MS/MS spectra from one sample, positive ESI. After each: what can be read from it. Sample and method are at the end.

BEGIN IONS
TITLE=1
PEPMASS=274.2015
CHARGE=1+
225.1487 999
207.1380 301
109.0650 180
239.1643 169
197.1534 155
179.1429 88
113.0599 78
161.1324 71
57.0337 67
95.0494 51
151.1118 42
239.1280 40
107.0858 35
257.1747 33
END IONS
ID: The ion is C14H28NO4+. Estimated probability 1.00. Observed at 7.7 min.
Fragment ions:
239.1643 = C14H23O3+ (H2O + NH3 lost)
225.1487 = C13H21O3+ (CH7NO lost)
207.1380 = C13H19O2+ (CH9NO2 lost)
197.1534 = C12H21O2+ (C2H7NO2 lost)
179.1429 = C12H19O+ (C2H9NO3 lost)
161.1324 = C12H17+ (C2H11NO4 lost)
113.0599 = C6H9O2+ (C8H19NO2 lost)
109.0650 = C7H9O+ (C7H19NO3 lost)
95.0494 = C6H7O+ (C8H21NO3 lost)
57.0337 = C3H5O+

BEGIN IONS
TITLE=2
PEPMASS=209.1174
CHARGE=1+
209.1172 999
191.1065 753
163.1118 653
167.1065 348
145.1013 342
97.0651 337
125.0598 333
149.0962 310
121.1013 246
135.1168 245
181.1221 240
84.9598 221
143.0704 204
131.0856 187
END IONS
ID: The ion is C12H17O3+. Estimated probability 1.00. Observed at 7.7 min.
Fragment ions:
209.1172 = precursor
191.1065 = C12H15O2+ (H2O lost)
181.1221 = C11H17O2+ (CO lost)
167.1065 = C10H15O2+ (C2H2O lost)
163.1118 = C11H15O+ (CH2O2 lost)
149.0962 = C10H13O+ (C2H4O2 lost)
145.1013 = C11H13+ (CH2O2 + H2O lost)
143.0704 = C7H11O3+ (C5H6 lost)
135.1168 = C10H15+ (C2H2O3 lost)
131.0856 = C10H11+ (C2H6O3 lost)
125.0598 = C7H9O2+ (C5H8O lost)
97.0651 = C6H9O+ (C6H8O2 lost)

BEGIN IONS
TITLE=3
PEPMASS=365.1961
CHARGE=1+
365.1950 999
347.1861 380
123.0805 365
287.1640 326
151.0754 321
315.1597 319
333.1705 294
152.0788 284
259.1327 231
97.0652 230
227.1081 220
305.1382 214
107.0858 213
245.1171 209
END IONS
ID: Ion C20H29O6+, likely [M+H]+ of C20H28O6; structure open. Estimated probability 0.71. Observed at 7.7 min.
Fragment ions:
365.1950 = precursor
347.1861 = C20H27O5+ (H2O lost)
333.1705 = C19H25O5+ (CH4O lost)
315.1597 = C19H23O4+ (CH6O2 lost)
305.1382 = C17H21O5+ (C3H8O lost)
287.1640 = C18H23O3+ (C2H6O3 lost)
259.1327 = C16H19O3+ (C4H10O3 lost)
245.1171 = C15H17O3+ (C5H12O3 lost)
151.0754 = C9H11O2+
107.0858 = C8H11+
97.0652 = C6H9O+

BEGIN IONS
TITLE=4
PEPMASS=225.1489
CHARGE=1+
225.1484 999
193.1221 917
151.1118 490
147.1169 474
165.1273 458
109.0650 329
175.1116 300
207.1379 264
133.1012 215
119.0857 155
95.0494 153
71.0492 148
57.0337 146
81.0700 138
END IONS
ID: The ion is C13H21O3+. Estimated probability 1.00. Observed at 7.7 min.
Fragment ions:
225.1484 = precursor
207.1379 = C13H19O2+ (H2O lost)
193.1221 = C12H17O2+ (CH4O lost)
175.1116 = C12H15O+ (CH6O2 lost)
165.1273 = C11H17O+ (C2H4O2 lost)
151.1118 = C10H15O+ (C3H6O2 lost)
147.1169 = C11H15+ (C2H6O3 lost)
133.1012 = C10H13+ (C3H8O3 lost)
119.0857 = C9H11+ (C4H10O3 lost)
109.0650 = C7H9O+ (C6H12O2 lost)
95.0494 = C6H7O+ (C7H14O2 lost)
81.0700 = C6H9+ (C7H12O3 lost)
71.0492 = C4H7O+ (C9H14O2 lost)
57.0337 = C3H5O+ (C10H16O2 lost)

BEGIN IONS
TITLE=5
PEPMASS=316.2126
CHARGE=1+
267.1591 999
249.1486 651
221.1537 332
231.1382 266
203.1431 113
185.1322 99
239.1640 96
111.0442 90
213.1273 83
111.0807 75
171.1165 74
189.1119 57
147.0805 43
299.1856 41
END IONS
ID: The ion is C16H30NO5+. Estimated probability 1.00. Observed at 7.8 min.
Fragment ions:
299.1856 = C16H27O5+ (NH3 lost)
267.1591 = C15H23O4+ (CH7NO lost)
249.1486 = C15H21O3+ (CH9NO2 lost)
239.1640 = C14H23O3+ (C2H7NO2 lost)
231.1382 = C15H19O2+ (CH11NO3 lost)
221.1537 = C14H21O2+ (C2H9NO3 lost)
213.1273 = C15H17O+ (CH13NO4 lost)
203.1431 = C14H19O+ (C2H11NO4 lost)
189.1119 = C9H17O4+ (C7H13NO lost)
185.1322 = C14H17+ (C2H13NO5 lost)
171.1165 = C13H15+ (C3H15NO5 lost)
147.0805 = C10H11O+ (C6H19NO4 lost)
111.0807 = C7H11O+
111.0442 = C6H7O2+

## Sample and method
Listed for the study as a whole: environmental samples, Synechococcus
Acquired on: Q Exactive
Study design: An interlaboratory ring trial of non-targeted LC-MS/MS for dissolved organic matter. Seawater DOM extract was mixed with different proportions of Synechococcus algal extract and compared with an algae-only sample and a process blank with standards.
This injection: material: marine DOM extract with 15 ug/mL algae extract added; method: positive mode, Q Exactive, MS2 DDA
Project: DOM LCMS Interlab Ring Trial - Lab 2
